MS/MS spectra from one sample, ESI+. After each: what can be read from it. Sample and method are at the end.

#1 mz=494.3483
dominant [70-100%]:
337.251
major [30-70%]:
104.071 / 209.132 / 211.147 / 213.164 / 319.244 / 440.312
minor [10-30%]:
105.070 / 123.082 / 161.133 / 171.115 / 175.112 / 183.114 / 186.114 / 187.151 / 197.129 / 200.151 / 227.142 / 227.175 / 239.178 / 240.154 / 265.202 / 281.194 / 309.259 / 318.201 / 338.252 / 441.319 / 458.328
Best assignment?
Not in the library, but it fragments like Val-CA (CC(C)C(NC(=O)CCC(C)C1CCC2C3C(O)CC4CC(O)CCC4(C)C3CC(O)C12C)C(=O)O) offset by -14.0157 = -CH2. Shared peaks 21, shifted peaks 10. Likely C28H47NO6, observed as [M+H]+. Treat the relationship as a lead only. tR 5.6 min.
Assigned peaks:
  104.071 C4H10NO2+
  105.070 C8H9+
  161.133 C12H17+
  209.132 C16H17+
  211.147 C16H19+
  213.164 C16H21+
  227.142 C16H19O+
  239.178 C18H23+
  281.194 C13H29O6+
  441.319 C25H45O6+ loss of C3H3N
  458.328 C28H44NO4+ loss of 2 H2O

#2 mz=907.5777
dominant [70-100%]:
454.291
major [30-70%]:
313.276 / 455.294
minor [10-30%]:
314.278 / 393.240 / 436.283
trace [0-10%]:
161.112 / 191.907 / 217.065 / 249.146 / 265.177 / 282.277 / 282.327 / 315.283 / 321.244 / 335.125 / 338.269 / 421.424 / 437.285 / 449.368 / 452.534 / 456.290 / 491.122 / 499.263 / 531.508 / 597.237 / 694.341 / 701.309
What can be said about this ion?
The ion is C42H89N2O14P2+. Confidence 1.00. tR 6.8 min.
Assigned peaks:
  249.146 C10H21N2O5+
  282.277 C18H36NO+
  338.269 C20H36NO3+
  499.263 C22H44O10P+
  531.508 C31H67N2O4+

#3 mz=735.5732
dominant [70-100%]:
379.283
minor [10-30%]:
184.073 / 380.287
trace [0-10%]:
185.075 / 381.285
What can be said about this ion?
The ion is C42H80NaO8+. Class: Glycerolipids. Confidence 0.95. tR 8.7 min.
Assigned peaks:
  184.073 C9H12O4+•

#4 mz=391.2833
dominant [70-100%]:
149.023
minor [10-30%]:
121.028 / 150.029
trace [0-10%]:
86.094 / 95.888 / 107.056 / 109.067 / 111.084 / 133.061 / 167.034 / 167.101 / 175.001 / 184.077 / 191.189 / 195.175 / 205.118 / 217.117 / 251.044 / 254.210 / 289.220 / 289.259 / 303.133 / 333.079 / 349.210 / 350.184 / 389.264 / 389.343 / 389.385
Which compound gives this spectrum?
Ion C24H39O4+, likely [M+H]+ of C24H38O4; structure open. Confidence 0.90. tR 10.0 min.
Assigned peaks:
  121.028 C7H5O2+
  149.023 C8H5O3+
  167.034 C8H7O4+
  195.175 C13H23O+
Candidates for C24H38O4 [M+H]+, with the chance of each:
  2-hexadecoxycarbonylbenzoic acid, CCCCCCCCCCCCCCCCOC(=O)c1ccccc1C(=O)O 6%
  Dioctyl Phthalate, CCCCCCCCOC(=O)c1ccccc1C(=O)OCCCCCCCC 5%
  1-O-heptyl 2-O-nonyl benzene-1,2-dicarboxylate, CCCCCCCCCOC(=O)c1ccccc1C(=O)OCCCCCCC 4%
  something else 85%

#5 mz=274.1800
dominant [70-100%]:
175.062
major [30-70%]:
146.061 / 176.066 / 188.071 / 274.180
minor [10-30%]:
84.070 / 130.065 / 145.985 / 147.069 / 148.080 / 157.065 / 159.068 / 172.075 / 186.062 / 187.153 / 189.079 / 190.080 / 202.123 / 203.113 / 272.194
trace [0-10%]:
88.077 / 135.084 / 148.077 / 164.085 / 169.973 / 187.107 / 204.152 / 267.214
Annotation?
Ion C17H24NO2+, likely [M+H]+ of C17H23NO2; structure open. Confidence 0.90. tR 11.1 min.
Assigned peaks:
  88.077 C4H10NO+
  130.065 C9H8N+
  146.061 C9H8NO+
  157.065 C11H9O+
  159.068 C10H9NO+•
  172.075 C11H10NO+
  175.062 C10H9NO2+•
  188.071 C11H10NO2+ loss of C6H14
  189.079 C11H11NO2+•
  202.123 C13H16NO+ loss of C4H8O
  274.180 C17H24NO2+ precursor
Candidates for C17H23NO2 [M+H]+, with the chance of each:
  3-hydroxy-2-octyl-1H-quinolin-4-one, CCCCCCCCc1nc2ccccc2c(O)c1O (in silico) 8%
  1-hydroxy-2-octylquinolin-4-one, CCCCCCCCc1cc(=O)c2ccccc2n1O 5%
  4-hydroxy-3-octyl-1H-quinolin-2-one, CCCCCCCCc1c(O)c2ccccc2[nH]c1=O 4%
  something else 83%

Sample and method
Organism: Pseudomonas aeruginosa
Instrument: maXis
Study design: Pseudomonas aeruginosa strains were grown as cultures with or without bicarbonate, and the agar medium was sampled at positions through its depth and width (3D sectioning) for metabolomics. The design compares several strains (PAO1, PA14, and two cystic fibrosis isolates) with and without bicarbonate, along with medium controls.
Treatment: no bicarbonate (control)
Strain: PACF08
Project: Bicarbonate and Pseudomonas 3D
Accession: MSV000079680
